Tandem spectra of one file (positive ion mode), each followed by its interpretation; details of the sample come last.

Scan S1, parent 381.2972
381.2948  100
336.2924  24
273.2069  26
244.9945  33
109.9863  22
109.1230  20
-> Unknown. tR 16.3 min.

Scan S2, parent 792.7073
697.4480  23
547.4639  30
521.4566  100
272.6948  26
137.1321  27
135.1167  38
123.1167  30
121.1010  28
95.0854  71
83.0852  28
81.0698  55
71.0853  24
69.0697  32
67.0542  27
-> Likely formula C49H90O6 ([M+NH4]+, ion C49H94NO6+). Class: Glycerolipids. tR 16.5 min.
Assigned peaks: 67.0542 = C5H7+ | 69.0697 = C5H9+ | 71.0853 = C5H11+ | 81.0698 = C6H9+ | 83.0852 = C6H11+ | 95.0854 = C7H11+ | 121.1010 = C9H13+ | 123.1167 = C9H15+ | 135.1167 = C10H15+ | 137.1321 = C10H17+ | 521.4566 = C33H61O4+

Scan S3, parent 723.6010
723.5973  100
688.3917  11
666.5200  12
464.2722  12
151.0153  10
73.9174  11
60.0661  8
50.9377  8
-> No annotation. tR 16.6 min.

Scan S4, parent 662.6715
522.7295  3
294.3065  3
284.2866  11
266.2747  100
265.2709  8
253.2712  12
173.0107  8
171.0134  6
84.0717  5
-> No confident match or formula. tR 16.8 min.

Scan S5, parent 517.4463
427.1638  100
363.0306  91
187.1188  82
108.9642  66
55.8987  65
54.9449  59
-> No annotation. tR 16.8 min.

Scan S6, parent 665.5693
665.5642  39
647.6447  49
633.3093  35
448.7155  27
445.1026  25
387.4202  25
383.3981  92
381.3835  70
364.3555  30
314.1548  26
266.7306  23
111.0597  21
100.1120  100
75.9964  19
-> Not annotated. tR 16.8 min.

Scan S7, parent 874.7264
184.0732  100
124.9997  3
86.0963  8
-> PC 42:0, C50H100NO8P, [M+H]+; phosphatidylcholine by its class-specific fragments. tR 16.9 min.
Assigned peaks: 86.0963 = C5H12N+ | 184.0732 = C5H15NO4P+

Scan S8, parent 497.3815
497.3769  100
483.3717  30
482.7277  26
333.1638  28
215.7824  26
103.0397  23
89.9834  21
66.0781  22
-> Unassigned. tR 17.0 min.

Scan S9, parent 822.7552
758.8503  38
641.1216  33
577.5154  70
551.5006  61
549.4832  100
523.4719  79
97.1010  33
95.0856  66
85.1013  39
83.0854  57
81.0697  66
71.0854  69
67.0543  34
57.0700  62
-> Lipid: TG 48:1 (C51H96O6, [M+NH4]+). tR 17.0 min.
Assigned peaks: 57.0700 = C4H9+ | 67.0543 = C5H7+ | 71.0854 = C5H11+ | 81.0697 = C6H9+ | 83.0854 = C6H11+ | 85.1013 = C6H13+ | 95.0856 = C7H11+ | 97.1010 = C7H13+ | 523.4719 = C33H63O4+ | 551.5006 = C35H67O4+

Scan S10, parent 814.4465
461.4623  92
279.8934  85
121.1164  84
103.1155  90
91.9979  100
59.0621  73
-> No annotation. tR 17.0 min.

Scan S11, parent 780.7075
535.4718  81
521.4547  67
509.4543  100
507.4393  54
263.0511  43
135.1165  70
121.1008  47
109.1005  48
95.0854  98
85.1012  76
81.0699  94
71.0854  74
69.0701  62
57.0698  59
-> Lipid: TG 45:1 (C48H90O6, [M+NH4]+). tR 17.1 min.
Assigned peaks: 57.0698 = C4H9+ | 69.0701 = C5H9+ | 71.0854 = C5H11+ | 81.0699 = C6H9+ | 85.1012 = C6H13+ | 95.0854 = C7H11+ | 109.1005 = C8H13+ | 121.1008 = C9H13+ | 135.1165 = C10H15+ | 507.4393 = C32H59O4+ | 509.4543 = C32H61O4+ | 521.4547 = C33H61O4+ | 535.4718 = C34H63O4+

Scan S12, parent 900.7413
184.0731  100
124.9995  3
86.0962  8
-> Likely formula C52H102NO8P ([M+H]+, ion C52H103NO8P+). Class: Glycerophospholipids. tR 17.1 min.
Assigned peaks: 86.0962 = C5H12N+ | 184.0731 = C5H15NO4P+

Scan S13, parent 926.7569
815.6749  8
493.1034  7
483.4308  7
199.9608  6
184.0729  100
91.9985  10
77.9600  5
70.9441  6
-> Lipid: PC 46:2 (C54H104NO8P, [M+H]+). tR 17.2 min.
Assigned peaks: 91.9985 = CH2NO4+ | 184.0729 = C5H15NO4P+

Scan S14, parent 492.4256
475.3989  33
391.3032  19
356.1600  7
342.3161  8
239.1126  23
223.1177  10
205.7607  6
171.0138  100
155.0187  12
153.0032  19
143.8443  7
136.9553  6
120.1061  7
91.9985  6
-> Unknown. tR 17.2 min.

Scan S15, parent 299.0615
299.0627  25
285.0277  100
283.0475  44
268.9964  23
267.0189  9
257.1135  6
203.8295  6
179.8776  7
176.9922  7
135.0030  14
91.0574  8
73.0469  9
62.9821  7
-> Not annotated. tR 17.4 min.

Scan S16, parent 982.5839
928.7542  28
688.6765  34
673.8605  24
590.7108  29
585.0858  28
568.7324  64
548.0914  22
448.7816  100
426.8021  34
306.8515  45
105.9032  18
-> No confident match or formula. tR 17.6 min.

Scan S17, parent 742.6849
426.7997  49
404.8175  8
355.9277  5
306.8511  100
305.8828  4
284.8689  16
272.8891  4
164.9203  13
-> Not annotated. tR 17.7 min.

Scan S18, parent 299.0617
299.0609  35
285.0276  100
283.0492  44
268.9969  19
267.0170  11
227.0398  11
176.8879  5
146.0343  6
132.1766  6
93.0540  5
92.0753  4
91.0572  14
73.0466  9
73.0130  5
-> No annotation. tR 18.0 min.

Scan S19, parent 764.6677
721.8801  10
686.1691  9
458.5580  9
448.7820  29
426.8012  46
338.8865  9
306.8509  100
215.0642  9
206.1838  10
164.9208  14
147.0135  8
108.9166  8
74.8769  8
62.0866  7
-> Unassigned. tR 18.0 min.

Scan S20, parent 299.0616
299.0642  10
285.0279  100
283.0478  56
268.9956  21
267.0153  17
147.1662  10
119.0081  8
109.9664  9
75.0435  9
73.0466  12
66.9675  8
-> Not annotated. tR 18.7 min.

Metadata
Sample origin: Homo sapiens
Acquired on: Thermo Q Exactive Orbitrap
Preparation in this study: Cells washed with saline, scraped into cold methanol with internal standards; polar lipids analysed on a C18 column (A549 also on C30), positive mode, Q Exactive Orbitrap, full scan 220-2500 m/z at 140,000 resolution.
Strain: A549
Treatment: 13C3 serine tracer
Material: lung cancer cells
Genotype: wild type
Time: 24 hours
Method: reversed phase C18, positive mode
Data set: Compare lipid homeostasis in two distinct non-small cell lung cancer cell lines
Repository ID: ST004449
